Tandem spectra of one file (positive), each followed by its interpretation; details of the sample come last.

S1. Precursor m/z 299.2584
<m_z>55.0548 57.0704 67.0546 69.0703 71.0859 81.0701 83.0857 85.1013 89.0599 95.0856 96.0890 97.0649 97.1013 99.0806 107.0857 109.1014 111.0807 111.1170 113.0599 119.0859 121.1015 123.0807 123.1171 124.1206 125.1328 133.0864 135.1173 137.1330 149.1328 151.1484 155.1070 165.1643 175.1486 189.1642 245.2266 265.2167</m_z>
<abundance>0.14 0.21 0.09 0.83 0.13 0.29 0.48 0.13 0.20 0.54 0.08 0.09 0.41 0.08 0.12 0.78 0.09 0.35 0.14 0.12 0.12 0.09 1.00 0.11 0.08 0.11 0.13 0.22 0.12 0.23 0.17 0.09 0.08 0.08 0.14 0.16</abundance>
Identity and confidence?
Main product ions: 123.1171 C9H15+, 109.1014 C8H13+, 97.1013 C7H13+, 95.0856 C7H11+, 83.0857 C6H11+, 69.0703 C5H9+. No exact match. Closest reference: FA 18:1 ([M+H]+ 283.2632), shifted by +15.9949 (+O). Formula C18H34O3, [M+H]+. The formula is firmer than the structure. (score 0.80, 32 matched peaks). Observed at 5.6 min.

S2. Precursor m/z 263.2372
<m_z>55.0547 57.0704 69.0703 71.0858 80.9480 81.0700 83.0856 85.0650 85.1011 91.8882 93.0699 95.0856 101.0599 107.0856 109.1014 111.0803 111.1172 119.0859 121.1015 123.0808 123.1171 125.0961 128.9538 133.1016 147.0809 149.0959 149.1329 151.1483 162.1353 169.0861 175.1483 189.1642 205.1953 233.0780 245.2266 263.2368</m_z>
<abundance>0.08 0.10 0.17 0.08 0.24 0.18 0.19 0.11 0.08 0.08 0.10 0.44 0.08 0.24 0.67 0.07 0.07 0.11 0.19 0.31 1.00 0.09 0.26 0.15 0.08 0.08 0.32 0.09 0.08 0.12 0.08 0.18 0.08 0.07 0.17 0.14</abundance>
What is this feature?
Assigned ions: 123.1171 C9H15+, 109.1014 C8H13+, 95.0856 C7H11+. Composition C18H31O+; not identified further. Confidence 1.00. Observed at 5.6 min.

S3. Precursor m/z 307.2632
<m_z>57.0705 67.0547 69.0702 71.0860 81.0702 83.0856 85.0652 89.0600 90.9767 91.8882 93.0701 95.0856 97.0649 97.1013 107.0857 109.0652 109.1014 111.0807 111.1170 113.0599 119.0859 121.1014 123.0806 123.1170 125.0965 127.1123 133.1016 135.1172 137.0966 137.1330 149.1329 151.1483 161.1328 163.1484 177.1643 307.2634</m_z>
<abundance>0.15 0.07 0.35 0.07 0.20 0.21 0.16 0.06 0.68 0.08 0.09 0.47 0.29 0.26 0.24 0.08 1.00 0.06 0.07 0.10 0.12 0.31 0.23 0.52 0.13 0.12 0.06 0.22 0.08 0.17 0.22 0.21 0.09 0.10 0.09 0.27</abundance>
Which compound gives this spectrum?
Main product ions: 123.1170 C9H15+, 109.1014 C8H13+, 97.1013 C7H13+, 97.0649 C6H9O+, 95.0856 C7H11+, 69.0702 C5H9+. Composition C20H35O2+; not identified further. Confidence 1.00. Observed at 5.6 min.

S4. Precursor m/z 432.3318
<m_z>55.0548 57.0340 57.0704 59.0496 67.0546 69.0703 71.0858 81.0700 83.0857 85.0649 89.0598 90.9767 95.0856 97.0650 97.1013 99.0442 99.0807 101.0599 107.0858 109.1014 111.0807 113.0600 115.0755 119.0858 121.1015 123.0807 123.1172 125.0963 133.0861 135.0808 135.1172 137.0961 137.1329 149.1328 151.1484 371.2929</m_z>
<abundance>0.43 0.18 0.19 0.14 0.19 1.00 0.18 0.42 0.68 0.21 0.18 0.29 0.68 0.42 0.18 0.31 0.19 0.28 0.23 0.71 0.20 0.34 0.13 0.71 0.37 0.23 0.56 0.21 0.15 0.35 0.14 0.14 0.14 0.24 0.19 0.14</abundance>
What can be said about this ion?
Main product ions: 119.0858 C9H11+, 109.1014 C8H13+, 69.0703 C5H9+. Composition C23H46NO6+; not identified further. Confidence 0.97. Observed at 5.7 min.

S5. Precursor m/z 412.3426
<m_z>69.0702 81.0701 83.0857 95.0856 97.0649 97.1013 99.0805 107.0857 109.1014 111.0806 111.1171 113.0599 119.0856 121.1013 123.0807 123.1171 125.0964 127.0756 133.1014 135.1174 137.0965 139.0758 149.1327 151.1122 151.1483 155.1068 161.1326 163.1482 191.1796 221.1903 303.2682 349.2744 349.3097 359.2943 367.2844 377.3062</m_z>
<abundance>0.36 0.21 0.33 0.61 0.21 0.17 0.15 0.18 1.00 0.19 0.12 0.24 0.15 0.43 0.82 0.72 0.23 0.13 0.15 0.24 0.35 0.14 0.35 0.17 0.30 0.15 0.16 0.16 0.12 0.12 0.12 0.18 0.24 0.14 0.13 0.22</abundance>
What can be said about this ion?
Fragment formulas: 123.1171 C9H15+, 109.1014 C8H13+, 95.0856 C7H11+. Composition C24H46NO4+; not identified further. Confidence 1.00. Observed at 5.7 min.

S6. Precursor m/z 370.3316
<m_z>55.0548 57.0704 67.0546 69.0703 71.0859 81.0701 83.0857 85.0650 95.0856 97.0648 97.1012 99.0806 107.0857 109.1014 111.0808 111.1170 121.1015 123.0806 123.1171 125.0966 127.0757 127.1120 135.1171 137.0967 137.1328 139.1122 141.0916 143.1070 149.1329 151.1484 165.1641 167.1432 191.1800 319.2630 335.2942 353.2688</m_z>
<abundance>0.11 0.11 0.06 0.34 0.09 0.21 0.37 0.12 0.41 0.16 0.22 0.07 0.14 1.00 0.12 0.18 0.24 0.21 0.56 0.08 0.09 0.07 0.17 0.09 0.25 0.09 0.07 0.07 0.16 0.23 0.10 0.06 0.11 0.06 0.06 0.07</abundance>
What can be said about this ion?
C22H44NO3+; most likely C22H40O3 as [M+NH4]+. No structure assigned. Confidence 0.95. Observed at 5.7 min.

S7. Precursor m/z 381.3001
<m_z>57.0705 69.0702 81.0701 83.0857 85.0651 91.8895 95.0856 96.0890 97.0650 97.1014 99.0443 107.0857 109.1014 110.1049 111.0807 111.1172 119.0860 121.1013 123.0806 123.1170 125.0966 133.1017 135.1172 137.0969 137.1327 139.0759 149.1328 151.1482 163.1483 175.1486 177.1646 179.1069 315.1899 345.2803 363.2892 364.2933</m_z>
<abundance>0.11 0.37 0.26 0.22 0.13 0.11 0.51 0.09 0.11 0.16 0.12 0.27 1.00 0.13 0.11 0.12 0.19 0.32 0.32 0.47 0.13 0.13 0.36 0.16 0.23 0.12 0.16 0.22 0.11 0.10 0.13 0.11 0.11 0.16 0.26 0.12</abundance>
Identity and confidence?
Fragments: 109.1014 C8H13+, 95.0856 C7H11+. Composition C23H41O4+; not identified further. Confidence 1.00. Observed at 5.8 min.

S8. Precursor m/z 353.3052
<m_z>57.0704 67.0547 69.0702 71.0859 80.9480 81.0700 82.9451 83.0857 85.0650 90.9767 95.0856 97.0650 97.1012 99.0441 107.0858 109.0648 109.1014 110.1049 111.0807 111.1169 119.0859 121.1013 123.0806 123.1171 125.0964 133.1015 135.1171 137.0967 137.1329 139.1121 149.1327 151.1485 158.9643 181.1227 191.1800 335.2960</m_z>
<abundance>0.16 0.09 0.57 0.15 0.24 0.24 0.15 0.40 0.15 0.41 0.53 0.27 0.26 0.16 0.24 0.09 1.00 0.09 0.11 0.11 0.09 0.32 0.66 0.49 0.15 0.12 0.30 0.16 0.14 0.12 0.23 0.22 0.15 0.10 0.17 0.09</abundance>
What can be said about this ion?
Assigned ions: 109.1014 C8H13+, 95.0856 C7H11+, 69.0702 C5H9+. C22H41O3+; most likely C22H40O3 as [M+H]+. No structure assigned. Confidence 0.75. Observed at 5.8 min.

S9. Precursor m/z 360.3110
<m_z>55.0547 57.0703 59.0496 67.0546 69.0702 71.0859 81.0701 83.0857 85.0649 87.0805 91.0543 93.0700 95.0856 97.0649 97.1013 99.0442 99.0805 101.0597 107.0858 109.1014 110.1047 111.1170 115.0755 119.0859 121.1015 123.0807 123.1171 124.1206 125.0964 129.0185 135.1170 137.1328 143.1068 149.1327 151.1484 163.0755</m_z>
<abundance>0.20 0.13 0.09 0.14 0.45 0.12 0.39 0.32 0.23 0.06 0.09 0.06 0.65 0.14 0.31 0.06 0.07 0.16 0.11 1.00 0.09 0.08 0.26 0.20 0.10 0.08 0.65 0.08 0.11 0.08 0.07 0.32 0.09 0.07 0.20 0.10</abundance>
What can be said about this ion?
Assigned ions: 109.1014 C8H13+, 95.0856 C7H11+. C20H42NO4+; most likely C20H38O4 as [M+NH4]+. No structure assigned. Confidence 0.97. Observed at 5.8 min.

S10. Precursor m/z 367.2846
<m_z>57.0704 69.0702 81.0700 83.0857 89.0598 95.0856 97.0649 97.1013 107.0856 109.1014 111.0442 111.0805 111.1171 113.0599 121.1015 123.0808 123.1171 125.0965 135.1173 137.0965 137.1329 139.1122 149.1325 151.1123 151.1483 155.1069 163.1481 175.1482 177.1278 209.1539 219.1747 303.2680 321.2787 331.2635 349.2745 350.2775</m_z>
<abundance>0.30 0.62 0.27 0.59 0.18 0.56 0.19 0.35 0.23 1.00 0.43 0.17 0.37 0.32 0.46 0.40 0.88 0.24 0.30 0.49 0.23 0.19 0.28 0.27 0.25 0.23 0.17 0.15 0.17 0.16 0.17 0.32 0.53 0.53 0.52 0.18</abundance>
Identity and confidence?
Peaks explained: 123.1171 C9H15+, 109.1014 C8H13+. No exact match. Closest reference: bempedoic acid, CC(C)(CCCCCC(O)CCCCCC(C)(C)C(=O)O)C(=O)O ([M+H-2H2O]+ 309.2424), shifted by +58.0419 (+C3H6O). Ion formula C22H39O4+. Treat the relationship as a lead only. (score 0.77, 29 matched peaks). Observed at 5.8 min.

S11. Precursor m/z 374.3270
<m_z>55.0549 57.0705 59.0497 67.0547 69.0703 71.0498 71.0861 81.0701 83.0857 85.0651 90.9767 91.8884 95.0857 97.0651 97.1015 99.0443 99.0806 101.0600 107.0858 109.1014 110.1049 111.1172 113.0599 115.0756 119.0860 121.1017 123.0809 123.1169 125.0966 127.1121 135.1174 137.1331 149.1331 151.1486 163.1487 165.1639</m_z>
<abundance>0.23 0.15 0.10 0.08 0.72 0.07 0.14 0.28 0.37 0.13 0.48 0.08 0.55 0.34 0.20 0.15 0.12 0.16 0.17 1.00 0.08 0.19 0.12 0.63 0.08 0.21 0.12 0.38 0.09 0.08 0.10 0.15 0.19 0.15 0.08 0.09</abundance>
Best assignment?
Main product ions: 109.1014 C8H13+, 69.0703 C5H9+. C21H44NO4+; most likely C21H40O4 as [M+NH4]+. No structure assigned. Confidence 0.99. Observed at 5.8 min.

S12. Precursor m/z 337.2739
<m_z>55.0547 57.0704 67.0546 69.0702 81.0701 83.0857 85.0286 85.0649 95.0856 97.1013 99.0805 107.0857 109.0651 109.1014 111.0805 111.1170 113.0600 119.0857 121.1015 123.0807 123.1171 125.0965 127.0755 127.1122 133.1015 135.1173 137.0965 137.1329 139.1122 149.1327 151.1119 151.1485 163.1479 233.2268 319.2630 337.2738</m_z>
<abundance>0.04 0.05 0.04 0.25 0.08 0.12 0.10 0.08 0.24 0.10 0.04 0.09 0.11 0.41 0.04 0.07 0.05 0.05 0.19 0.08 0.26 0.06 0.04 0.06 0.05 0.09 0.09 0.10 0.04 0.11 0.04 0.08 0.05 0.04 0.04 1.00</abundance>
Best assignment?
Fragments: 123.1171 C9H15+, 109.1014 C8H13+. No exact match. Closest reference: MG 16:1 ([M+H-H2O]+ 311.2581), shifted by +26.0157 (+C2H2). That gives C21H37O3+. Treat the relationship as a lead only. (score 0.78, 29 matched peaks). Observed at 5.9 min.

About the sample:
Sample origin: Mus musculus
Acquired on: Q Exactive
Material: feces
Treatment: mono-colonized with Bacteroides uniformis
Project: Mono-Colonized GF Reporter Mice
